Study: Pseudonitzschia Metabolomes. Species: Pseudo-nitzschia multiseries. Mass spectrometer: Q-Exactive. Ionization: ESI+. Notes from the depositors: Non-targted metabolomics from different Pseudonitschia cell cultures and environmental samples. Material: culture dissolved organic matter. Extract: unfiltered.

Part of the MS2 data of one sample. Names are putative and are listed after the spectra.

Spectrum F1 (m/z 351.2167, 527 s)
107.0857 / 4
123.0417 / 4
151.0756 / 4
175.1119 / 5 C12H15O+ loss of C8H16O4
179.0705 / 4 C10H11O3+ loss of C10H20O2
207.1384 / 7 C13H19O2+ loss of C7H12O3
235.1331 / 100 C14H19O3+ loss of C6H12O2
315.1936 / 5
319.2264 / 17
351.2156 / 36 C20H31O5+ precursor
Spectrum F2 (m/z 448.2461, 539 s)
81.0702 / 10 C6H9+
93.0700 / 28 C7H9+
95.0856 / 18 C7H11+
97.0653 / 7 C6H9O+
107.0856 / 18 C8H11+
135.1170 / 11 C10H15+
215.1793 / 7 C16H23+
307.2272 / 100 C19H31O3+ loss of C2H8NO4P
425.0530 / 55
443.0631 / 21
Spectrum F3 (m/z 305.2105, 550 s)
79.0545 / 27 C6H7+
91.0543 / 38 C7H7+
93.0700 / 29 C7H9+
105.0700 / 55 C8H9+
107.0856 / 24 C8H11+ loss of C11H18O3
131.0857 / 23 C10H11+ loss of C9H18O3
133.1013 / 30 C10H13+ loss of C9H16O3
147.1170 / 35 C11H15+ loss of C8H14O3
213.1640 / 44 C16H21+ loss of C3H8O3
305.2100 / 100 C19H29O3+ precursor

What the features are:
F1 (351.2167): The ion is C20H31O5+.
F2 (448.2461): Lipid: LPE 16:3 (C21H38NO7P, [M+H]+).
F3 (305.2105): The ion is C19H29O3+.
